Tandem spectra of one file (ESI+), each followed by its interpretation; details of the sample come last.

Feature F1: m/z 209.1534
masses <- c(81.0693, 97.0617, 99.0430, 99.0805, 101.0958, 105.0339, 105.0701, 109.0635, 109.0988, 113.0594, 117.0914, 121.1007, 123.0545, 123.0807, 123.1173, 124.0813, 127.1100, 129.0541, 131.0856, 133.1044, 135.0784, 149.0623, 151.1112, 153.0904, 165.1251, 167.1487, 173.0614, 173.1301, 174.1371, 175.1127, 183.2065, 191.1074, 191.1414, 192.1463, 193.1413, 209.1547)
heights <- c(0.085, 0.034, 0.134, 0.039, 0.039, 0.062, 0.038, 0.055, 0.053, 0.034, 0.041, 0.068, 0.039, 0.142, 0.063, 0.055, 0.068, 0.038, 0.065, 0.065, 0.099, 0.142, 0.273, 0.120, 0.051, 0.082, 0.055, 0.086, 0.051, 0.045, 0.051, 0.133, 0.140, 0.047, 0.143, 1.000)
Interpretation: Composition C13H21O2+; not identified further. RT = 184 s.
Assigned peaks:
  81.0693: C6H9+ (C7H12O2 lost)
  99.0430: C5H7O2+ (C8H14 lost)
  99.0805: C6H11O+ (C7H10O lost)
  101.0958: C6H13O+ (C7H8O lost)
  105.0339: C7H5O+ (C6H16O lost)
  105.0701: C8H9+ (C5H12O2 lost)
  109.0635: C7H9O+ (C6H12O lost)
  113.0594: C6H9O2+ (C7H12 lost)
  117.0914: C6H13O2+ (C7H8 lost)
  121.1007: C9H13+ (C4H8O2 lost)
  123.0807: C8H11O+ (C5H10O lost)
  123.1173: C9H15+ (C4H6O2 lost)
  131.0856: C10H11+ (C3H10O2 lost)
  151.1112: C10H15O+ (C3H6O lost)
  153.0904: C9H13O2+ (C4H8 lost)
  175.1127: C12H15O+ (CH6O lost)
  191.1414: C13H19O+ (H2O lost)
  209.1547: precursor
Candidates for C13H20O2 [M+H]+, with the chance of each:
  CC(=O)C=CC12OC1(C)CCCC2(C)C (0.46)
  something else (0.54)

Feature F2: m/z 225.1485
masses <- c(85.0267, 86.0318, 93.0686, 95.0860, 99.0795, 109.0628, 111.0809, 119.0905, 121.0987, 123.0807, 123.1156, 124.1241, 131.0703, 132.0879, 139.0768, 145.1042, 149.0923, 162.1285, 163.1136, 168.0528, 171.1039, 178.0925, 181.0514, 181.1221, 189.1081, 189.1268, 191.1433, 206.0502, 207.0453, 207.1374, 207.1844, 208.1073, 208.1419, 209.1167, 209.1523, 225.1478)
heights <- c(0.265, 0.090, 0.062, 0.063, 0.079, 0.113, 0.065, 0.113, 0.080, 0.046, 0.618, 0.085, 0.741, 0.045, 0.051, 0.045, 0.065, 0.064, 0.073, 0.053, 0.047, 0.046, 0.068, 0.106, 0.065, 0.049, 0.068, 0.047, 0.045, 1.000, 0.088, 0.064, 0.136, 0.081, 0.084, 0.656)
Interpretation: Composition C13H21O3+; not identified further. RT = 146 s.
Assigned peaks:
  93.0686: C7H9+ (C6H12O3 lost)
  95.0860: C7H11+ (C6H10O3 lost)
  99.0795: C6H11O+ (C7H10O2 lost)
  111.0809: C7H11O+ (C6H10O2 lost)
  123.0807: C8H11O+ (C5H10O2 lost)
  123.1156: C9H15+ (C4H6O3 lost)
  131.0703: C6H11O3+ (C7H10 lost)
  181.1221: C11H17O2+ (C2H4O lost)
  189.1268: C13H17O+ (2 H2O lost)
  207.1374: C13H19O2+ (H2O lost)
  209.1167: C12H17O3+ (CH4 lost)
  225.1478: precursor

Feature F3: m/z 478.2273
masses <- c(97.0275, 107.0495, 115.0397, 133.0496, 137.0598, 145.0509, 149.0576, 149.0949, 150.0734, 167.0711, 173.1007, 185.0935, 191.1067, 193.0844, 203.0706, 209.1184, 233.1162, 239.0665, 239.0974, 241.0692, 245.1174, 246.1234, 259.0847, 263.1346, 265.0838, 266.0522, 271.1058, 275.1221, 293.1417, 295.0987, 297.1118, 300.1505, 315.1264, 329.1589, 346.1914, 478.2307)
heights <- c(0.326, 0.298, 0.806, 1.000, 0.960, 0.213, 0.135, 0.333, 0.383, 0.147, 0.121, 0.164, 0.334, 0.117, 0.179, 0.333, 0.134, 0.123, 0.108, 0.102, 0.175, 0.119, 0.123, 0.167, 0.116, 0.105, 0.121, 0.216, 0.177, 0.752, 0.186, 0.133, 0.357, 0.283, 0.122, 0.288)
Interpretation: Composition C21H36NO11+; not identified further. RT = 161 s.
Assigned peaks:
  97.0275: C5H5O2+
  107.0495: C7H7O+
  115.0397: C5H7O3+
  133.0496: C5H9O4+
  137.0598: C8H9O2+
  149.0949: C10H13O+
  167.0711: C9H11O3+
  191.1067: C12H15O2+
  193.0844: C11H13O3+
  203.0706: C12H11O3+
  209.1184: C12H17O3+
  233.1162: C14H17O3+
  241.0692: C11H13O6+
  245.1174: C15H17O3+
  246.1234: C15H18O3+•
  259.0847: C14H13NO4+•
  266.0522: C8H12NO9+
  271.1058: C12H17NO6+•
  315.1264: C11H23O10+ (C10H13NO lost)
  329.1589: C16H25O7+ (C5H11NO4 lost)
  478.2307: precursor

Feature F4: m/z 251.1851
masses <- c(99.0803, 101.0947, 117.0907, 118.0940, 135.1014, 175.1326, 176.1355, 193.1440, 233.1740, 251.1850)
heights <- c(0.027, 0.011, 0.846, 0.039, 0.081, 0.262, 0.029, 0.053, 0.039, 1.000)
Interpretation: Ion C12H27O5+, likely [M+H]+ of C12H26O5; structure open. RT = 175 s.
Assigned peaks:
  117.0907: C6H13O2+ (C6H14O3 lost)
  135.1014: C6H15O3+ (C6H12O2 lost)
  175.1326: C9H19O3+ (C3H8O2 lost)
  193.1440: C9H21O4+ (C3H6O lost)
  233.1740: C12H25O4+ (H2O lost)
  251.1850: precursor
Candidates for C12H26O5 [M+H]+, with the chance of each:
  CC(O)COCC(C)OC(C)COCC(C)O (0.29)
  Tetrapropylene glycol, CC(O)COC(C)COC(C)COC(C)CO (0.18)
  CC(O)COC(C)COCC(C)OCC(C)O (0.17)
  1-[2-[2-(2-hydroxypropoxy)propoxy]propoxy]propan-2-ol, CC(O)COCC(C)OCC(C)OCC(C)O (0.09)
  3-[3-[3-(3-hydroxypropoxy)propoxy]propoxy]propan-1-ol, OCCCOCCCOCCCOCCCO (0.09)
  something else (0.18)

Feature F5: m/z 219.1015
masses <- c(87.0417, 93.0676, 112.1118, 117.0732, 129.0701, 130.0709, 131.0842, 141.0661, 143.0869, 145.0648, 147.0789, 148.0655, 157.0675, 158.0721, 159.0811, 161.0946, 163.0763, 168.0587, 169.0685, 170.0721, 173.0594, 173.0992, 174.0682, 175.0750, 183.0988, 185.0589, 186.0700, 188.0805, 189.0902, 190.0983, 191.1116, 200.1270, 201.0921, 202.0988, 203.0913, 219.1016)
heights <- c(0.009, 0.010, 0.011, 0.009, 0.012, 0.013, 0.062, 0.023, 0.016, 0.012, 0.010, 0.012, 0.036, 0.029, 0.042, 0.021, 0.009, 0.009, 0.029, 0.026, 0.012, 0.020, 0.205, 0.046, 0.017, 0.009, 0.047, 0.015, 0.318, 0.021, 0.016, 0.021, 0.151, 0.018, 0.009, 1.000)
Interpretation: Composition C13H15O3+; not identified further. RT = 172 s.
Assigned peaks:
  131.0842: C10H11+ (C3H4O3 lost)
  159.0811: C11H11O+ (C2H4O2 lost)
  174.0682: C11H10O2+•
  175.0750: C11H11O2+ (C2H4O lost)
  189.0902: C12H13O2+ (CH2O lost)
  201.0921: C13H13O2+ (H2O lost)
  219.1016: precursor

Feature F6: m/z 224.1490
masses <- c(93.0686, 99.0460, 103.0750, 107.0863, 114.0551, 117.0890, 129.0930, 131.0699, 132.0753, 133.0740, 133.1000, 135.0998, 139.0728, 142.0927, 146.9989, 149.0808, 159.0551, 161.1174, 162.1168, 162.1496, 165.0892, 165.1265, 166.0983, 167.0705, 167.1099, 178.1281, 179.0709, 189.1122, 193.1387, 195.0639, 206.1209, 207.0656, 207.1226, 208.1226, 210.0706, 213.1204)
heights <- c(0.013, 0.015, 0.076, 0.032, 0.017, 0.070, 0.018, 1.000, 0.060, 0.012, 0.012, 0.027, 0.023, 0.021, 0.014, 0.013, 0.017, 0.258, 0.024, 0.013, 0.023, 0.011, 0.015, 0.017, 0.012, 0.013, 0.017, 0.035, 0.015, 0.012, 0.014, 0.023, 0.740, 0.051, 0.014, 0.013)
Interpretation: Ion C9H22NO5+, likely [M+NH4]+ of C9H18O5; structure open. RT = 140 s.
Assigned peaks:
  103.0750: C5H11O2+ (C4H11NO3 lost)
  131.0699: C6H11O3+ (C3H11NO2 lost)
  161.1174: C8H17O3+ (CH5NO2 lost)
  207.1226: C9H19O5+ (NH3 lost)

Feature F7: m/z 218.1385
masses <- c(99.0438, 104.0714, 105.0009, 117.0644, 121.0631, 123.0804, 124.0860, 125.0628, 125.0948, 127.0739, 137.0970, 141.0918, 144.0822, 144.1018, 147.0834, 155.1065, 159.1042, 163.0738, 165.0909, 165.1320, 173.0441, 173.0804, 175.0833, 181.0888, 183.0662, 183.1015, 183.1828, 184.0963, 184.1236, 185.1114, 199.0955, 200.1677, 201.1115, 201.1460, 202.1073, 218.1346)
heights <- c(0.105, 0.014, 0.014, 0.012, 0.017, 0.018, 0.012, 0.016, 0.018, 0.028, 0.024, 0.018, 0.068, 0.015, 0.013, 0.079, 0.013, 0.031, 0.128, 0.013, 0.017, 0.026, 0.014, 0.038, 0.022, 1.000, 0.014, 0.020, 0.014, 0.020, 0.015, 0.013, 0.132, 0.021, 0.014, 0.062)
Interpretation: Composition C10H20NO4+; not identified further. RT = 116 s.
Assigned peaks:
  99.0438: C5H7O2+ (C5H13NO2 lost)
  155.1065: C9H15O2+ (CH5NO2 lost)
  165.0909: C10H13O2+ (2 H2O + NH3 lost)
  183.1015: C10H15O3+ (H2O + NH3 lost)
  201.1115: C10H17O4+ (NH3 lost)

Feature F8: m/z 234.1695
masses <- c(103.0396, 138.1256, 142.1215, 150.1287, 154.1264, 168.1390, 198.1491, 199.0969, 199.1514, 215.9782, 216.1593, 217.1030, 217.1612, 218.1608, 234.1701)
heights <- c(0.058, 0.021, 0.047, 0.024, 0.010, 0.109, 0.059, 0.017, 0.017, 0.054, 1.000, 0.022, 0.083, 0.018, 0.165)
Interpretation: Ion C11H24NO4+, likely [M+H]+ of C11H23NO4; structure open. RT = 130 s.
Assigned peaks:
  103.0396: C4H7O3+ (C7H17NO lost)
  142.1215: C8H16NO+ (C3H8O3 lost)
  168.1390: C10H18NO+ (CH6O3 lost)
  198.1491: C11H20NO2+ (2 H2O lost)
  216.1593: C11H22NO3+ (H2O lost)
  234.1701: precursor

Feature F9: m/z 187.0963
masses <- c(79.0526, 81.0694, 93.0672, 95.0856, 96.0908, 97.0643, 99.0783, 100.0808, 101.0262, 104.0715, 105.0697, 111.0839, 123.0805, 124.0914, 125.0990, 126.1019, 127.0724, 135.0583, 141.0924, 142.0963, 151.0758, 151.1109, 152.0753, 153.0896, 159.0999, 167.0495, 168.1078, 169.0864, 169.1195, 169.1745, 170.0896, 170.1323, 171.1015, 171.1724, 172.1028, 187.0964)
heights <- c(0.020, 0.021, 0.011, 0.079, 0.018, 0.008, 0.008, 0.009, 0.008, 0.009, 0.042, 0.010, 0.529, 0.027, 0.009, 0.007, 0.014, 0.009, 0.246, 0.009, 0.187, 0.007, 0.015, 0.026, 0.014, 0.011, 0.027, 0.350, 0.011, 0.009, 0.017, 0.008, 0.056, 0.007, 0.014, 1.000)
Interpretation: Ion C9H15O4+, likely [M+H]+ of C9H14O4; structure open. RT = 147 s.
Assigned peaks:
  81.0694: C6H9+ (C3H6O4 lost)
  95.0856: C7H11+ (C2H4O4 lost)
  105.0697: C8H9+ (CH6O4 lost)
  123.0805: C8H11O+ (CH2O2 + H2O lost)
  151.0758: C9H11O2+ (2 H2O lost)
  169.0864: C9H13O3+ (H2O lost)
  187.0964: precursor
Candidates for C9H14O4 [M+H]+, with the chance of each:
  3-(7-oxooxepan-2-yl)propanoic acid, O=C(O)CCC1CCCCC(=O)O1 (0.06)
  something else (0.94)

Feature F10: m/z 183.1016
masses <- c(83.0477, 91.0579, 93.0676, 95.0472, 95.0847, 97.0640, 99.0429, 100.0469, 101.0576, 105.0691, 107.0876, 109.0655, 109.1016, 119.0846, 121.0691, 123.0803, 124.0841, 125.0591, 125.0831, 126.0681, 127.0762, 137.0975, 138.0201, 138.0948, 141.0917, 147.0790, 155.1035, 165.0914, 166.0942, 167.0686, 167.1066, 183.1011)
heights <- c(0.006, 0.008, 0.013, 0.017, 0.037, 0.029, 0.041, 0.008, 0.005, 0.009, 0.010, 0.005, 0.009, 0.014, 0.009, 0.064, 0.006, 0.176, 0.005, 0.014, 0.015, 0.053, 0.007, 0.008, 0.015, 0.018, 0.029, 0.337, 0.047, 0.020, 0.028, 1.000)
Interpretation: Composition C10H15O3+; not identified further. RT = 120 s.
Assigned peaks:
  95.0847: C7H11+ (C3H4O3 lost)
  97.0640: C6H9O+ (C4H6O2 lost)
  99.0429: C5H7O2+ (C5H8O lost)
  119.0846: C9H11+ (CH2O2 + H2O lost)
  123.0803: C8H11O+ (C2H4O2 lost)
  125.0591: C7H9O2+ (C3H6O lost)
  127.0762: C7H11O2+ (C3H4O lost)
  141.0917: C8H13O2+ (C2H2O lost)
  165.0914: C10H13O2+ (H2O lost)
  183.1011: precursor

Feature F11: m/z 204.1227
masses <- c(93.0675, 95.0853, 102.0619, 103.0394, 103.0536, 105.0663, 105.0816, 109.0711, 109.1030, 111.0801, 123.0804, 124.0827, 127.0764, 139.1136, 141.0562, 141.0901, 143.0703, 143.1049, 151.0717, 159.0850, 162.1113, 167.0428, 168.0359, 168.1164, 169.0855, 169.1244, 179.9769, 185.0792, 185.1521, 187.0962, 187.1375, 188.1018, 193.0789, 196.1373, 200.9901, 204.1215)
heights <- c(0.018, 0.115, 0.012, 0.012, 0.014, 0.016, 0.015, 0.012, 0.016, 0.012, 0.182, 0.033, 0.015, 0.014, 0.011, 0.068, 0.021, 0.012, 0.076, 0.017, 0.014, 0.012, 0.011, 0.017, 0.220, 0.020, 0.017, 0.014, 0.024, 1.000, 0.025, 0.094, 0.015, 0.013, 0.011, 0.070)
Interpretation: Ion C9H18NO4+, likely [M+NH4]+ of C9H14O4; structure open. RT = 149 s.
Assigned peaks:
  95.0853: C7H11+ (C2H7NO4 lost)
  123.0804: C8H11O+ (CH7NO3 lost)
  141.0901: C8H13O2+ (CH5NO2 lost)
  169.0855: C9H13O3+ (H2O + NH3 lost)
  187.0962: C9H15O4+ (NH3 lost)
  204.1215: precursor
Candidates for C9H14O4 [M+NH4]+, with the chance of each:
  5-(2-Methylpropyl)tetrahydro-2-oxo-3-furancarboxylic acid, CC(C)CC1CC(C(=O)O)C(=O)O1 (0.12)
  5-Butyltetrahydro-2-oxo-3-furancarboxylic acid, CCCCC1CC(C(=O)O)C(=O)O1 (0.05)
  3-(Carboxymethyl)-2,2-dimethylcyclobutanecarboxylic acid, CC1(C)C(CC(=O)O)CC1C(=O)O (0.03)
  4-butyl-5-oxooxolane-2-carboxylic acid, CCCCC1CC(C(=O)O)OC1=O (0.03)
  something else (0.77)

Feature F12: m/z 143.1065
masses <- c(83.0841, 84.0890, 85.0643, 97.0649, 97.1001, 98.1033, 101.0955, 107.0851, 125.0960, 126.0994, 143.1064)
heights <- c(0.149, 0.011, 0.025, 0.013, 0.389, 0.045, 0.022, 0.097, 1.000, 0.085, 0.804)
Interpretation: Composition C8H15O2+; not identified further. May be an in-source fragment. RT = 168 s.
Assigned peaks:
  97.1001: C7H13+ (CH2O2 lost)
  107.0851: C8H11+ (2 H2O lost)
  125.0960: C8H13O+ (H2O lost)
  143.1064: precursor

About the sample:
Mass spectrometer: maXis
Run type: blank
Data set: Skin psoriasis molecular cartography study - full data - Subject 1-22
